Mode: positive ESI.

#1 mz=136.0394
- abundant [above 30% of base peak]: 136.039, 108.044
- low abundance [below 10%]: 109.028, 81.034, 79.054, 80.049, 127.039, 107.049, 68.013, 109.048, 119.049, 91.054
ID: Ion formula C7H6NO2+; adduct and structure open. Estimated probability 0.98. It comes off at 1.3 min.
Peak formulas, by exact mass: 68.013: C3H2NO+; 80.049: C5H6N+; 81.034: C5H5O+; 108.044: C6H6NO+; 109.028: C6H5O2+; 136.039: precursor

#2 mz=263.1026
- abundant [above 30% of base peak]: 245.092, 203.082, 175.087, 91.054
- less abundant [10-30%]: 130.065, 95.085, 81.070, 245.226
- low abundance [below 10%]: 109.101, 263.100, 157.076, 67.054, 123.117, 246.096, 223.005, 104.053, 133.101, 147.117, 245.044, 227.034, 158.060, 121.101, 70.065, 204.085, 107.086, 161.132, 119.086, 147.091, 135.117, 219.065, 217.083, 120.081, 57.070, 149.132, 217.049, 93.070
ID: Ion C13H15N2O4+, likely [M+H]+ of C13H14N2O4; structure open. Class: Carboxylic acids and derivatives. Estimated probability 0.98. It comes off at 1.4 min.
Chance of each structure for C13H14N2O4 [M+H]+: O=C(O)CC1NC(=O)C(Cc2ccccc2)NC1=O (46%); other (54%)
Peak formulas, by exact mass: 67.054: C5H7+; 70.065: C4H8N+; 81.070: C6H9+; 91.054: C7H7+; 95.085: C7H11+; 121.101: C9H13+; 130.065: C9H8N+; 133.101: C10H13+; 147.117: C11H15+; 157.076: C10H9N2+; 158.060: C10H8NO+; 175.087: C10H11N2O+; 203.082: C11H11N2O2+; 245.092: C13H13N2O3+; 263.100: precursor

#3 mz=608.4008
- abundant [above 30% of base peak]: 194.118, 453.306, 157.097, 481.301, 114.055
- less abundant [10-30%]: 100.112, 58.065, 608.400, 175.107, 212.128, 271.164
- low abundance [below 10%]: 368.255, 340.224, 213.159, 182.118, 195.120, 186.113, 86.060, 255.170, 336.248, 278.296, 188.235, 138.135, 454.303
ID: Ion C31H54N5O7+, likely [M+H]+ of C31H53N5O7; structure open. Class: Peptidomimetics. Estimated probability 0.99. It comes off at 1.4 min.
Chance of each structure for C31H53N5O7 [M+H]+: CCC(C)C1NC(=O)C2CCCN2C(=O)C(C(C)CC)OC(=O)CCNC(=O)C(C)N(C)C(=O)C(C(C)CC)N(C)C1=O (7%); CCC(C)C1N=C(O)C2CCCN2C(=O)C(CC(C)C)OC(=O)CCN=C(O)C(C)N(C)C(=O)C(C(C)CC)N(C)C1=O (6%); other (87%)
Peak formulas, by exact mass: 58.065: C3H8N+; 100.112: C6H14N+; 114.055: C5H8NO2+; 157.097: C7H13N2O2+; 175.107: C7H15N2O3+; 182.118: C10H16NO2+; 194.118: C11H16NO2+; 212.128: C11H18NO3+; 213.159: C11H21N2O2+; 271.164: C13H23N2O4+; 453.306: C23H41N4O5+; 481.301: C24H41N4O6+; 608.400: precursor

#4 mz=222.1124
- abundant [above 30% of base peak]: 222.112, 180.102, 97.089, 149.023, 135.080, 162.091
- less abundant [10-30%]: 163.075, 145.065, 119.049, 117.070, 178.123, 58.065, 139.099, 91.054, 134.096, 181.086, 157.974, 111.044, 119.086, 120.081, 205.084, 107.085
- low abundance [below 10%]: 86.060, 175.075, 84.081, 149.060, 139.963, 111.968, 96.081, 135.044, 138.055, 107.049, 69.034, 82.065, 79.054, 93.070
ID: Ion formula C12H16NO3+; adduct and structure open. Estimated probability 0.98. It comes off at 1.5 min.
Peak formulas, by exact mass: 58.065: C3H8N+; 69.034: C4H5O+; 79.054: C6H7+; 82.065: C5H8N+; 84.081: C5H10N+; 86.060: C4H8NO+; 91.054: C7H7+; 93.070: C7H9+; 96.081: C6H10N+; 107.049: C7H7O+; 107.085: C8H11+; 111.044: C6H7O2+; 117.070: C9H9+; 119.049: C8H7O+; 119.086: C9H11+; 120.081: C8H10N+; 134.096: C9H12N+; 135.044: C8H7O2+; 135.080: C9H11O+; 138.055: C7H8NO2+; 145.065: C10H9O+; 149.023: C8H5O3+; 149.060: C9H9O2+; 162.091: C10H12NO+; 163.075: C10H11O2+; 175.075: C11H11O2+; 178.123: C11H16NO+; 180.102: C10H14NO2+; 181.086: C10H13O3+; 222.112: precursor

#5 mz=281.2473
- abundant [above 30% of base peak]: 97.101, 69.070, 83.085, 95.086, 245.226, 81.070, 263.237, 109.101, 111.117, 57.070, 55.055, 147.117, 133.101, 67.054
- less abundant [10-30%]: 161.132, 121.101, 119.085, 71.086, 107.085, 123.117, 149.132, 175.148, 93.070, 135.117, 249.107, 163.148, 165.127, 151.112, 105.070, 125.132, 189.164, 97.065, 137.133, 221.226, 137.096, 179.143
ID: Ion formula C18H33O2+; adduct and structure open. Class: Fatty Acyls. Estimated probability 1.00. It comes off at 1.5 min.
Peak formulas, by exact mass: 55.055: C4H7+; 57.070: C4H9+; 67.054: C5H7+; 69.070: C5H9+; 71.086: C5H11+; 81.070: C6H9+; 83.085: C6H11+; 93.070: C7H9+; 95.086: C7H11+; 97.065: C6H9O+; 97.101: C7H13+; 105.070: C8H9+; 107.085: C8H11+; 109.101: C8H13+; 111.117: C8H15+; 119.085: C9H11+; 121.101: C9H13+; 123.117: C9H15+; 125.132: C9H17+; 133.101: C10H13+; 135.117: C10H15+; 137.096: C9H13O+; 137.133: C10H17+; 147.117: C11H15+; 149.132: C11H17+; 151.112: C10H15O+; 163.148: C12H19+; 165.127: C11H17O+; 179.143: C12H19O+; 221.226: C16H29+; 245.226: C18H29+; 263.237: C18H31O+

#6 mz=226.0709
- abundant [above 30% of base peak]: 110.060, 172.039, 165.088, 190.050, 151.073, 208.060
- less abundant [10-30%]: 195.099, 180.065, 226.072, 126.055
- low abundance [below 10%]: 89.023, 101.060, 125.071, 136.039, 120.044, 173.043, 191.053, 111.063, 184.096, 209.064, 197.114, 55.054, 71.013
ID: Ion C10H12NO5+, likely [M+H]+ of C10H11NO5; structure open. Estimated probability 0.99. It comes off at 1.6 min.
Chance of each structure for C10H11NO5 [M+H]+: O=C(O)CC(O)C(=O)Nc1ccccc1O (in silico) (7%); O=C(CC(O)C(=O)O)Nc1ccccc1O (in silico) (3%); other (90%)
Peak formulas, by exact mass: 89.023: C3H5O3+; 101.060: C5H9O2+; 110.060: C6H8NO+; 120.044: C7H6NO+; 126.055: C6H8NO2+; 136.039: C7H6NO2+; 172.039: C10H6NO2+; 180.065: C9H10NO3+; 190.050: C10H8NO3+; 208.060: C10H10NO4+; 226.072: precursor

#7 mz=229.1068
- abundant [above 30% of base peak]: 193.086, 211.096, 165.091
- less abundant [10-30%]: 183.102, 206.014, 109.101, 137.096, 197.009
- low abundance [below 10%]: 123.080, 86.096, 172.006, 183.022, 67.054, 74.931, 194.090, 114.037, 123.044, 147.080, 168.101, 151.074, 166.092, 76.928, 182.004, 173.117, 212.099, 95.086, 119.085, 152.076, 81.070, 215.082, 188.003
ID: Ion C11H17O5+, likely [M+H]+ of C11H16O5; structure open. Estimated probability 0.98. It comes off at 1.7 min.
Peak formulas, by exact mass: 67.054: C5H7+; 109.101: C8H13+; 123.044: C7H7O2+; 123.080: C8H11O+; 137.096: C9H13O+; 147.080: C10H11O+; 165.091: C10H13O2+; 173.117: C9H17O3+; 183.102: C10H15O3+; 193.086: C11H13O3+; 211.096: C11H15O4+

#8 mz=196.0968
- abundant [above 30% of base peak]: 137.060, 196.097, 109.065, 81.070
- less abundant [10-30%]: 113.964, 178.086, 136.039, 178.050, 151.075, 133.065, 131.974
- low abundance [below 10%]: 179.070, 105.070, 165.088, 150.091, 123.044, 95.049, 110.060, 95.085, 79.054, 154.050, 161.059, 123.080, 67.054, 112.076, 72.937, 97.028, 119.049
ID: Ion formula C10H14NO3+; adduct and structure open. Estimated probability 1.00. It comes off at 1.7 min.
Peak formulas, by exact mass: 79.054: C6H7+; 81.070: C6H9+; 95.049: C6H7O+; 95.085: C7H11+; 105.070: C8H9+; 109.065: C7H9O+; 110.060: C6H8NO+; 123.044: C7H7O2+; 123.080: C8H11O+; 133.065: C9H9O+; 136.039: C7H6NO2+; 137.060: C8H9O2+; 150.091: C9H12NO+; 151.075: C9H11O2+; 154.050: C7H8NO3+; 161.059: C10H9O2+; 178.086: C10H12NO2+; 179.070: C10H11O3+; 196.097: precursor

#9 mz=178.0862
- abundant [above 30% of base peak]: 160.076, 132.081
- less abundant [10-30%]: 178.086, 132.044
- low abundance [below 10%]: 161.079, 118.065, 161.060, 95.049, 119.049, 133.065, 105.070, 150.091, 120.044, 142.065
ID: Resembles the [M+H]+ spectrum of N-Methylanthranilic Acid (CNc1ccccc1C(=O)O, m/z 152.0706); the precursor differs by +C2H2. (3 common, 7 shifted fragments) Likely C10H11NO2, observed as [M+H]+. The scaffold is a hypothesis. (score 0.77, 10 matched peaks) May be an in-source fragment of scan 8. It comes off at 1.8 min.
Peak formulas, by exact mass: 95.049: C6H7O+; 105.070: C8H9+; 132.044: C8H6NO+; 132.081: C9H10N+; 133.065: C9H9O+; 142.065: C10H8N+; 160.076: C10H10NO+; 178.086: precursor

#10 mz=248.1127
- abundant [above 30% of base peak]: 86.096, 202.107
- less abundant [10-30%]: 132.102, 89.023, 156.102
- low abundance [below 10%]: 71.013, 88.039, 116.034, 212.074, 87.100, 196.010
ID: Ion C10H18NO6+, likely [M+H]+ of C10H17NO6; structure open. Class: Carboxylic acids and derivatives. Estimated probability 0.96. It comes off at 1.8 min.
Chance of each structure for C10H17NO6 [M+H]+: CCC(C)C(NC(=O)CC(O)C(=O)O)C(=O)O (37%); other (63%)
Peak formulas, by exact mass: 71.013: C3H3O2+; 86.096: C5H12N+; 88.039: C3H6NO2+; 89.023: C3H5O3+; 116.034: C4H6NO3+; 132.102: C6H14NO2+; 156.102: C8H14NO2+; 202.107: C9H16NO4+

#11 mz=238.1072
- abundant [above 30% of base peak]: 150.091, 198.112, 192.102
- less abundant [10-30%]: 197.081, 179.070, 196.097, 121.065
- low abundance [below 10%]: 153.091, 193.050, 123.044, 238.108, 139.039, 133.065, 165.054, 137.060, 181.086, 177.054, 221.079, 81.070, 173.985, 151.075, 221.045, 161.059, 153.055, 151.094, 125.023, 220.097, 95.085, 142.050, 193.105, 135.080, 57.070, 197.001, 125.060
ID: Ion C12H16NO4+, likely [M+H]+ of C12H15NO4; structure open. Estimated probability 0.98. It comes off at 1.8 min.
Peak formulas, by exact mass: 81.070: C6H9+; 121.065: C8H9O+; 123.044: C7H7O2+; 133.065: C9H9O+; 137.060: C8H9O2+; 139.039: C7H7O3+; 150.091: C9H12NO+; 151.075: C9H11O2+; 153.055: C8H9O3+; 153.091: C9H13O2+; 161.059: C10H9O2+; 165.054: C9H9O3+; 177.054: C10H9O3+; 179.070: C10H11O3+; 181.086: C10H13O3+; 192.102: C11H14NO2+; 193.050: C10H9O4+; 196.097: C10H14NO3+; 197.081: C10H13O4+; 238.108: precursor

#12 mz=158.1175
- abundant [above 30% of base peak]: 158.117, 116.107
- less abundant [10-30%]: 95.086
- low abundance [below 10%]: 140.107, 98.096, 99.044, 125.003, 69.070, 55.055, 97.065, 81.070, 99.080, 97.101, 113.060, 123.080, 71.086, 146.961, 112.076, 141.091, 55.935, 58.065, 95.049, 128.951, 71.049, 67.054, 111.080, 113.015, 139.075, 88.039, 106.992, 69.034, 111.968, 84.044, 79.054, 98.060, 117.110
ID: Ion C8H16NO2+, likely [M+H]+ of C8H15NO2; structure open. Estimated probability 0.75. It comes off at 1.8 min.
Peak formulas, by exact mass: 55.055: C4H7+; 58.065: C3H8N+; 67.054: C5H7+; 69.034: C4H5O+; 69.070: C5H9+; 71.049: C4H7O+; 71.086: C5H11+; 79.054: C6H7+; 81.070: C6H9+; 84.044: C4H6NO+; 88.039: C3H6NO2+; 95.049: C6H7O+; 95.086: C7H11+; 97.065: C6H9O+; 97.101: C7H13+; 98.060: C5H8NO+; 98.096: C6H12N+; 99.044: C5H7O2+; 99.080: C6H11O+; 111.080: C7H11O+; 112.076: C6H10NO+; 113.060: C6H9O2+; 116.107: C6H14NO+; 123.080: C8H11O+; 140.107: C8H14NO+; 141.091: C8H13O2+; 158.117: precursor

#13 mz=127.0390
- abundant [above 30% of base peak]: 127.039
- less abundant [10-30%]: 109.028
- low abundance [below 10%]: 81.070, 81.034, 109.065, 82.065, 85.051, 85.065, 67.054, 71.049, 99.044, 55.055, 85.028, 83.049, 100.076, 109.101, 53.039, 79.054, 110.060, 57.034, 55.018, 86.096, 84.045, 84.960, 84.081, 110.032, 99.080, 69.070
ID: Ion formula C6H7O3+; adduct and structure open. Estimated probability 1.00. It comes off at 1.8 min.
Peak formulas, by exact mass: 53.039: C4H5+; 55.018: C3H3O+; 55.055: C4H7+; 57.034: C3H5O+; 71.049: C4H7O+; 81.034: C5H5O+; 83.049: C5H7O+; 85.028: C4H5O2+; 99.044: C5H7O2+; 109.028: C6H5O2+; 127.039: precursor

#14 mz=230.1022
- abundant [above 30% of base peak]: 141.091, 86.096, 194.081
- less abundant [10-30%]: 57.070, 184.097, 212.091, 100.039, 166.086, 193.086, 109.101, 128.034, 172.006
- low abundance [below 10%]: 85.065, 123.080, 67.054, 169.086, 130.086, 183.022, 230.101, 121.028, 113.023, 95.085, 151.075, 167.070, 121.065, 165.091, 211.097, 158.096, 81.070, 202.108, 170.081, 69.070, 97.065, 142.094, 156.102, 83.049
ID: Ion formula C10H16NO5+; adduct and structure open. Possibly formed in the source. Estimated probability 0.99. It comes off at 1.9 min.
Peak formulas, by exact mass: 57.070: C4H9+; 67.054: C5H7+; 69.070: C5H9+; 81.070: C6H9+; 83.049: C5H7O+; 85.065: C5H9O+; 86.096: C5H12N+; 95.085: C7H11+; 97.065: C6H9O+; 100.039: C4H6NO2+; 109.101: C8H13+; 113.023: C5H5O3+; 121.028: C7H5O2+; 121.065: C8H9O+; 123.080: C8H11O+; 128.034: C5H6NO3+; 130.086: C6H12NO2+; 141.091: C8H13O2+; 151.075: C9H11O2+; 156.102: C8H14NO2+; 166.086: C9H12NO2+; 167.070: C9H11O3+; 169.086: C9H13O3+; 170.081: C8H12NO3+; 184.097: C9H14NO3+; 194.081: C10H12NO3+; 202.108: C9H16NO4+; 212.091: C10H14NO4+; 230.101: precursor

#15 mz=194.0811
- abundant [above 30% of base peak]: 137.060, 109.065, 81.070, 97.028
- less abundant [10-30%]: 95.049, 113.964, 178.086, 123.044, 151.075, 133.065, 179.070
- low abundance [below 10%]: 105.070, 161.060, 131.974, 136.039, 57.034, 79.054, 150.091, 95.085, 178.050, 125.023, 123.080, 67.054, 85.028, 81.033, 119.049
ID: Ion formula C10H12NO3+; adduct and structure open. Estimated probability 0.96. It comes off at 1.9 min.
Peak formulas, by exact mass: 57.034: C3H5O+; 67.054: C5H7+; 79.054: C6H7+; 81.070: C6H9+; 85.028: C4H5O2+; 95.049: C6H7O+; 95.085: C7H11+; 97.028: C5H5O2+; 105.070: C8H9+; 109.065: C7H9O+; 123.044: C7H7O2+; 123.080: C8H11O+; 125.023: C6H5O3+; 133.065: C9H9O+; 136.039: C7H6NO2+; 137.060: C8H9O2+; 150.091: C9H12NO+; 151.075: C9H11O2+; 178.050: C9H8NO3+

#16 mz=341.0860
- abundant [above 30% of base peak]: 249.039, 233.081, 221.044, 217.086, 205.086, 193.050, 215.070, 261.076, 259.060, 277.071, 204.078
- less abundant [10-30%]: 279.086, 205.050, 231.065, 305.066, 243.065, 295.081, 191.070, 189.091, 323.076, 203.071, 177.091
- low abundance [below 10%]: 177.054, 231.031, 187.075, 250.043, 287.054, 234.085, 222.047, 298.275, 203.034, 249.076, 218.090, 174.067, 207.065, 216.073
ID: Ion C15H17O9+, likely [M+H]+ of C15H16O9; structure open. Estimated probability 0.99. It comes off at 2.0 min.
Peak formulas, by exact mass: 177.054: C10H9O3+; 177.091: C11H13O2+; 187.075: C12H11O2+; 189.091: C12H13O2+; 191.070: C11H11O3+; 193.050: C10H9O4+; 203.034: C11H7O4+; 203.071: C12H11O3+; 204.078: C12H12O3+•; 205.050: C11H9O4+; 205.086: C12H13O3+; 207.065: C11H11O4+; 215.070: C13H11O3+; 217.086: C13H13O3+; 221.044: C11H9O5+; 231.065: C13H11O4+; 233.081: C13H13O4+; 243.065: C14H11O4+; 249.039: C12H9O6+; 249.076: C13H13O5+; 259.060: C14H11O5+; 261.076: C14H13O5+; 277.071: C14H13O6+; 279.086: C14H15O6+; 287.054: C15H11O6+; 295.081: C14H15O7+; 305.066: C15H13O7+; 323.076: C15H15O8+

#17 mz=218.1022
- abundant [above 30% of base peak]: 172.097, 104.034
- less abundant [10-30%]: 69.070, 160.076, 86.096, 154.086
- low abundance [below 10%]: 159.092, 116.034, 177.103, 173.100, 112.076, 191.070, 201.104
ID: Ion C9H16NO5+, likely [M+H]+ of C9H15NO5; structure open. Class: Carboxylic acids and derivatives. Estimated probability 0.98. It comes off at 2.0 min.
Peak formulas, by exact mass: 69.070: C5H9+; 86.096: C5H12N+; 104.034: C3H6NO3+; 116.034: C4H6NO3+; 154.086: C8H12NO2+; 172.097: C8H14NO3+

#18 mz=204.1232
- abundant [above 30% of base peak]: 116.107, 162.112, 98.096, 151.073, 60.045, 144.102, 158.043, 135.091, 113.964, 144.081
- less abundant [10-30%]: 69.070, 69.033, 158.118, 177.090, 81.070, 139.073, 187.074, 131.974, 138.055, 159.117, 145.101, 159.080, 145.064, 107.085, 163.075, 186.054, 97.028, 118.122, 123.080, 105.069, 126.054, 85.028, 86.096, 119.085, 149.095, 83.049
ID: Ion formula C9H18NO4+; adduct and structure open. Estimated probability 0.98. It comes off at 2.0 min.
Peak formulas, by exact mass: 60.045: C2H6NO+; 69.033: C4H5O+; 69.070: C5H9+; 81.070: C6H9+; 83.049: C5H7O+; 85.028: C4H5O2+; 86.096: C5H12N+; 97.028: C5H5O2+; 98.096: C6H12N+; 105.069: C8H9+; 107.085: C8H11+; 116.107: C6H14NO+; 118.122: C6H16NO+; 123.080: C8H11O+; 126.054: C6H8NO2+; 138.055: C7H8NO2+; 144.102: C7H14NO2+; 158.118: C8H16NO2+; 162.112: C7H16NO3+

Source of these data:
Organism: Alternaria
Mass spectrometer: Q Exactive
Time: 3 weeks
Material: fungal culture extract
Extract: ethyl acetate
Method: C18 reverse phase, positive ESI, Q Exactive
Project: Chemical and Genetic Fungal Diversity
